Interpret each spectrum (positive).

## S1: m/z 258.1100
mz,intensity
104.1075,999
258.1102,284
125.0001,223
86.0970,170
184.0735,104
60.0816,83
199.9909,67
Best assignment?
Not annotated. RT = 16 s

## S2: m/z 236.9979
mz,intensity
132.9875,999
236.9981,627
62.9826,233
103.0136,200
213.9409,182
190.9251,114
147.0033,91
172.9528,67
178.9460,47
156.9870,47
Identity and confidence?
Not annotated. RT = 20 s

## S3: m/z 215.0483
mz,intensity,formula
169.0609,999,C7H9N2O3+ loss of CH2S
125.0712,663,C6H9N2O+ loss of C2H2O2S
215.0486,234,C8H11N2O3S+ precursor
97.0765,76,C5H9N2+
141.0660,52,C6H9N2O2+ loss of C2H2OS
151.0504,49,C7H7N2O2+ loss of CH4OS
Which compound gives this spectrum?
Ion formula probably C8H11N2O3S+. Confidence 0.80. RT = 32 s

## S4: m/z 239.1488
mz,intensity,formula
89.0603,999,C4H9O2+
133.0862,465,C6H13O3+
239.1490,151,C10H23O6+ precursor
215.9133,80,
194.0449,69,
177.1128,63,C8H17O4+ loss of C2H6O2
222.0399,62,
233.9231,41,
151.0967,40,C6H15O4+ loss of C4H8O2
55.9353,40,
Annotation?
Ion formula C10H23O6+; adduct and structure open. Class: Organooxygen compounds. May be an in-source fragment. Confidence 1.00. RT = 127 s

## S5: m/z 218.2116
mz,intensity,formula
218.2118,999,C12H28NO2+ precursor
88.0763,137,
176.9723,123,
70.0659,85,
106.0868,80,
200.2013,64,C12H26NO+ loss of H2O
57.0707,52,C4H9+
128.9512,45,
102.0919,45,
141.0295,36,
Annotation?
Ion formula C12H28NO2+; adduct and structure open. Class: Fatty Acyls. Confidence 1.00. RT = 146 s

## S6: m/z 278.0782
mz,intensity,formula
278.0786,999,C15H13NNaO3+ precursor
91.0548,479,C7H7+
105.0703,390,C8H9+
117.0702,350,C9H9+
233.1326,312,
191.0857,231,C15H11+ loss of H2NNaO3
84.0813,135,
218.1090,127,
205.1015,110,
155.0857,105,C12H11+
What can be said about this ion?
Ion formula C15H13NNaO3+; adduct and structure open. This ion alone may not settle the call. Confidence 0.96. RT = 155 s

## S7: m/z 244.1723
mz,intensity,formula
57.0707,999,C4H9+
62.0608,857,C2H8NO+
71.0862,597,C5H11+
244.1731,416,C13H26NOS+ precursor
85.1018,307,C6H13+
92.0532,185,C3H10NS+
226.1803,47,
Identity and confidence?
C13H26NOS+ fits the precursor and fragments; [M+H]+ of C13H25NOS. Structure not assigned. RT = 163 s

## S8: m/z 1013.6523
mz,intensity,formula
104.1075,999,C5H14NO+
518.3224,960,
459.2486,360,
86.0970,200,C5H12N+
146.9819,178,C2H5NaO4P+
313.2738,119,C19H37O3+
1013.6569,78,C48H100N2NaO14P2+ precursor
Identity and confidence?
Ion formula C48H100N2NaO14P2+; adduct and structure open. Class: Glycerophospholipids. Confidence 0.99. RT = 176 s

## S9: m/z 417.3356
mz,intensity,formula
417.3356,999,C27H45O3+ precursor
95.0861,705,C7H11+
137.0599,698,C8H9O2+
399.3260,629,C27H43O2+ loss of H2O
81.0705,600,C6H9+
107.0859,479,C8H11+
93.0705,416,C7H9+
315.3044,390,C23H39+
69.0706,389,C5H9+
105.0704,388,C8H9+
Annotation?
Ion formula C27H45O3+; adduct and structure open. Confidence 1.00. RT = 196 s

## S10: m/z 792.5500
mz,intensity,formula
184.0736,999,C5H15NO4P+
86.0970,355,C5H12N+
125.0001,240,C2H6O4P+
60.0816,60,C3H10N+
651.5328,51,
67.0550,41,C5H7+
Identity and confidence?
Ion formula C45H79NO8P+; adduct and structure open. Class: Glycerophospholipids. Confidence 0.99. RT = 222 s

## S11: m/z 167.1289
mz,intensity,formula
125.0825,999,C5H9N4+ loss of C3H6
167.1292,174,C8H15N4+ precursor
150.1027,124,C8H12N3+ loss of NH3
109.0765,109,C6H9N2+ loss of C2H6N2
124.0873,92,C6H10N3+ loss of C2H5N
59.0612,50,C2H7N2+
83.0608,49,C4H7N2+ loss of C4H8N2
111.0920,48,C6H11N2+ loss of C2H4N2
56.0503,48,C3H6N+
85.0766,46,C4H9N2+ loss of C4H6N2
Annotation?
Ion formula C8H15N4+; adduct and structure open. Confidence 1.00. RT = 268 s

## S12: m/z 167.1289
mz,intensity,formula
125.0825,999,C5H9N4+ loss of C3H6
167.1292,178,C8H15N4+ precursor
150.1028,125,C8H12N3+ loss of NH3
109.0764,117,C6H9N2+ loss of C2H6N2
124.0872,70,C6H10N3+ loss of C2H5N
59.0612,51,C2H7N2+
126.1030,46,C6H12N3+ loss of C2H3N
85.0767,41,C4H9N2+ loss of C4H6N2
56.0503,41,C3H6N+
Which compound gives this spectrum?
Ion formula C8H15N4+; adduct and structure open. Confidence 1.00. RT = 299 s

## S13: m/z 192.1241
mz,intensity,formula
192.1246,999,C9H14N5+ precursor
151.0980,467,C7H11N4+ loss of C2H3N
110.0717,445,C5H8N3+ loss of C4H6N2
149.0822,290,C7H9N4+ loss of C2H5N
112.0875,281,C5H10N3+ loss of C4H4N2
175.0983,275,C9H11N4+ loss of NH3
150.1030,248,C8H12N3+ loss of CH2N2
134.0717,225,C7H8N3+ loss of C2H6N2
111.0795,211,
109.0765,209,C6H9N2+ loss of C3H5N3
Identity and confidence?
Ion formula probably C9H14N5+. Confidence 0.88. RT = 300 s

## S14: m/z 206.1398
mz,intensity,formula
206.1407,999,C10H16N5+ precursor
164.0930,479,C7H10N5+ loss of C3H6
189.1137,422,C10H13N4+ loss of NH3
122.0717,401,C6H8N3+ loss of C4H8N2
148.0869,326,C8H10N3+ loss of C2H6N2
163.0978,316,C8H11N4+ loss of C2H5N
165.1138,316,C8H13N4+ loss of C2H3N
116.0534,310,
124.0872,294,C6H10N3+ loss of C4H6N2
112.0876,286,C5H10N3+ loss of C5H6N2
What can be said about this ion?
Ion formula probably C10H16N5+. Confidence 0.80. RT = 318 s

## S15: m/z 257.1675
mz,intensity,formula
239.1576,999,C13H23N2S+ loss of H2O
257.1686,334,C13H25N2OS+ precursor
181.1702,93,C11H21N2+ loss of C2H4OS
167.0640,64,
168.0715,50,
Annotation?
Ion formula probably C13H25N2OS+. Confidence 0.50. RT = 328 s

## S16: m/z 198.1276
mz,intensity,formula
91.0548,999,C7H7+
198.1281,137,C14H16N+ precursor
156.1750,66,
83.0862,54,C6H11+
What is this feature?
Ion formula C14H16N+; adduct and structure open. Class: Benzene and substituted derivatives. Confidence 1.00. RT = 332 s

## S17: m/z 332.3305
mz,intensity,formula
332.3311,999,C23H42N+ precursor
91.0548,869,C7H7+
58.0660,309,C3H8N+
240.2685,243,C16H34N+ loss of C7H8
119.0857,46,C9H11+
Identity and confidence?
Ion formula C23H42N+; adduct and structure open. Class: Benzene and substituted derivatives. Confidence 1.00. RT = 332 s

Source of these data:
Mass spectrometer: Q Exactive Plus
Preparation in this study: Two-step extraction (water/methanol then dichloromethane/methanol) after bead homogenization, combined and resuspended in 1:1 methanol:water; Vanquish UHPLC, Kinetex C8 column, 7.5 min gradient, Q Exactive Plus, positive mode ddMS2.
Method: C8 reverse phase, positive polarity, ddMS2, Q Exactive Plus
Run type: pooled QC
Data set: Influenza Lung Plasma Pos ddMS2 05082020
